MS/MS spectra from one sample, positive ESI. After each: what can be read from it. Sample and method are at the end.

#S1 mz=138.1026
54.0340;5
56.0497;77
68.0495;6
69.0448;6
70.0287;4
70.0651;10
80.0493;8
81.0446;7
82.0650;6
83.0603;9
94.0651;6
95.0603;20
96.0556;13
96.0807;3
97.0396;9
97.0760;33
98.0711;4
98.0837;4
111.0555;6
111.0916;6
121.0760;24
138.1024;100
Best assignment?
Composition C7H12N3+; not identified further. Elutes at 9.5 min.
Peaks: 54.0340 C3H4N+; 56.0497 C3H6N+; 68.0495 C4H6N+; 69.0448 C3H5N2+; 70.0651 C4H8N+; 80.0493 C5H6N+; 81.0446 C4H5N2+; 82.0650 C5H8N+; 83.0603 C4H7N2+; 94.0651 C6H8N+; 95.0603 C5H7N2+; 96.0556 C4H6N3+; 96.0807 C6H10N+; 97.0760 C5H9N2+; 98.0711 C4H8N3+; 111.0916 C6H11N2+; 121.0760 C7H9N2+; 138.1024 C7H12N3+ (precursor)

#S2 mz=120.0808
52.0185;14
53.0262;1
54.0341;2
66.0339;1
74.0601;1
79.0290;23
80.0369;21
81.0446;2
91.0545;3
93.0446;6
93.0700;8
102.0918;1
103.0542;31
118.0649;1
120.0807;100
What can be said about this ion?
Composition C8H10N+; not identified further. Elutes at 9.5 min.
Peaks: 52.0185 C3H2N+; 54.0341 C3H4N+; 91.0545 C7H7+; 93.0700 C7H9+; 103.0542 C8H7+; 120.0807 C8H10N+ (precursor)

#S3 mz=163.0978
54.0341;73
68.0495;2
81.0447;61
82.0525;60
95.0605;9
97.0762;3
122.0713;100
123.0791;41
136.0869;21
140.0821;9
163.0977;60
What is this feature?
Composition C8H11N4+; not identified further. Elutes at 9.5 min.
Peaks: 54.0341 C3H4N+; 81.0447 C4H5N2+; 95.0605 C5H7N2+; 122.0713 C6H8N3+; 123.0791 C6H9N3+•; 136.0869 C7H10N3+; 163.0977 C8H11N4+ (precursor)

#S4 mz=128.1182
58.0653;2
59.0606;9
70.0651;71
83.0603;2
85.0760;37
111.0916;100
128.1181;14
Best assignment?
Composition C6H14N3+; not identified further. Elutes at 9.5 min.
Peaks: 59.0606 C2H7N2+; 70.0651 C4H8N+; 85.0760 C4H9N2+; 111.0916 C6H11N2+; 128.1181 C6H14N3+ (precursor)
Structure candidates for C6H13N3 [M+H]+, most likely first: 0.10 2-(2-methyl-4,5-dihydroimidazol-1-yl)ethanamine, CC1=NCCN1CCN; 0.90 other

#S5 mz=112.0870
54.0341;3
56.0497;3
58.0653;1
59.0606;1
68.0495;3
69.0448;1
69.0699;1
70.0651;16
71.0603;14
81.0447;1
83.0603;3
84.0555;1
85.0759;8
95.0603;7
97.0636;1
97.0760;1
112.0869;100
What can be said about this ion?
Composition C5H10N3+; not identified further. Elutes at 9.5 min.
Peaks: 54.0341 C3H4N+; 56.0497 C3H6N+; 58.0653 C3H8N+; 59.0606 C2H7N2+; 68.0495 C4H6N+; 69.0448 C3H5N2+; 70.0651 C4H8N+; 71.0603 C3H7N2+; 81.0447 C4H5N2+; 83.0603 C4H7N2+; 85.0759 C4H9N2+; 95.0603 C5H7N2+; 112.0869 C5H10N3+ (precursor)

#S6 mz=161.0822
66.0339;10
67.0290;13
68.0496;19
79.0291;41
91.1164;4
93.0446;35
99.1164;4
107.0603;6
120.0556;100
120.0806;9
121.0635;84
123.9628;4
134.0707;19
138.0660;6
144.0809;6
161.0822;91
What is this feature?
Composition C8H9N4+; not identified further. Elutes at 9.5 min.
Peaks: 66.0339 C4H4N+; 67.0290 C3H3N2+; 68.0496 C4H6N+; 79.0291 C4H3N2+; 93.0446 C5H5N2+; 107.0603 C6H7N2+; 120.0556 C6H6N3+; 121.0635 C6H7N3+•; 134.0707 C7H8N3+; 161.0822 C8H9N4+ (precursor)

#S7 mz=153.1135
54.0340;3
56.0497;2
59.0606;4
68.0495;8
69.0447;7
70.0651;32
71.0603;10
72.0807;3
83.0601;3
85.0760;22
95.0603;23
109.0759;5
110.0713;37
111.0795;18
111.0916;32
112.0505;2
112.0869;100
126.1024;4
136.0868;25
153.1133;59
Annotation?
Composition C7H13N4+; not identified further. Elutes at 9.5 min.
Peaks: 59.0606 C2H7N2+; 68.0495 C4H6N+; 69.0447 C3H5N2+; 70.0651 C4H8N+; 71.0603 C3H7N2+; 85.0760 C4H9N2+; 95.0603 C5H7N2+; 109.0759 C6H9N2+; 110.0713 C5H8N3+; 111.0916 C6H11N2+; 112.0869 C5H10N3+; 126.1024 C6H12N3+; 136.0868 C7H10N3+; 153.1133 C7H13N4+ (precursor)

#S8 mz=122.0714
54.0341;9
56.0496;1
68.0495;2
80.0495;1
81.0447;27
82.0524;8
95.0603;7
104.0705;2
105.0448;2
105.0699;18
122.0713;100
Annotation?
Composition C6H8N3+; not identified further. Elutes at 9.6 min.
Peaks: 54.0341 C3H4N+; 56.0496 C3H6N+; 68.0495 C4H6N+; 81.0447 C4H5N2+; 95.0603 C5H7N2+; 105.0448 C6H5N2+; 122.0713 C6H8N3+ (precursor)

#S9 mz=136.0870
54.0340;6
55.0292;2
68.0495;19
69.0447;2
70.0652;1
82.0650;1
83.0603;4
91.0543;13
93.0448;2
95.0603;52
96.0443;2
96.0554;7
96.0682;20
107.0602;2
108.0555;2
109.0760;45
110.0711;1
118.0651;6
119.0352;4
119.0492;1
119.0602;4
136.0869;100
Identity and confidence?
Composition C7H10N3+; not identified further. Elutes at 9.5 min.
Peaks: 54.0340 C3H4N+; 55.0292 C2H3N2+; 68.0495 C4H6N+; 83.0603 C4H7N2+; 93.0448 C5H5N2+; 95.0603 C5H7N2+; 96.0554 C4H6N3+; 107.0602 C6H7N2+; 108.0555 C5H6N3+; 109.0760 C6H9N2+; 119.0602 C7H7N2+; 136.0869 C7H10N3+ (precursor)

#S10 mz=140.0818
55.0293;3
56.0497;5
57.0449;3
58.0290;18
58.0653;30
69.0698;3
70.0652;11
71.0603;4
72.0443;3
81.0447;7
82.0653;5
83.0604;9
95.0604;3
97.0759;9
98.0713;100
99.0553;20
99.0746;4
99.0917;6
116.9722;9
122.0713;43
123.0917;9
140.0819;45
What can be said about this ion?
C6H10N3O+; most likely C6H9N3O as [M+H]+. No structure assigned. Elutes at 9.5 min.
Peaks: 56.0497 C3H6N+; 58.0290 C2H4NO+; 58.0653 C3H8N+; 70.0652 C4H8N+; 81.0447 C4H5N2+; 82.0653 C5H8N+; 83.0604 C4H7N2+; 97.0759 C5H9N2+; 98.0713 C4H8N3+; 99.0553 C4H7N2O+; 122.0713 C6H8N3+; 140.0819 C6H10N3O+ (precursor)

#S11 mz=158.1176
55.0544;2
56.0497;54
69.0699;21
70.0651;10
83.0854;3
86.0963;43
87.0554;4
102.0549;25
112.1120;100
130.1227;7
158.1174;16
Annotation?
C8H16NO2+; most likely C8H15NO2 as [M+H]+. No structure assigned. Elutes at 9.5 min.
Peaks: 56.0497 C3H6N+; 69.0699 C5H9+; 70.0651 C4H8N+; 86.0963 C5H12N+; 102.0549 C4H8NO2+; 112.1120 C7H14N+; 130.1227 C7H16NO+; 158.1174 C8H16NO2+ (precursor)
Structure candidates for C8H15NO2 [M+H]+, most likely first: 0.13 2-(ethenylamino)-4-methylpentanoic acid, C=CNC(CC(C)C)C(=O)O; 0.04 2-methyl-4-(2-methylpropyl)-1,3-oxazolidin-5-one, CC(C)CC1NC(C)OC1=O; 0.83 other

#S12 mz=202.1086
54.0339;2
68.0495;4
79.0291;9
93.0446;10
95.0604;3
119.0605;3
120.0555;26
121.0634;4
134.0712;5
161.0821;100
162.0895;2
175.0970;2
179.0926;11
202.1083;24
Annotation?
Composition C10H12N5+; not identified further. Elutes at 9.5 min.
Peaks: 68.0495 C4H6N+; 79.0291 C4H3N2+; 93.0446 C5H5N2+; 120.0555 C6H6N3+; 134.0712 C7H8N3+; 161.0821 C8H9N4+; 202.1083 C10H12N5+ (precursor)

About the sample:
Source: Mus musculus
Mass spectrometer: Q Exactive
Study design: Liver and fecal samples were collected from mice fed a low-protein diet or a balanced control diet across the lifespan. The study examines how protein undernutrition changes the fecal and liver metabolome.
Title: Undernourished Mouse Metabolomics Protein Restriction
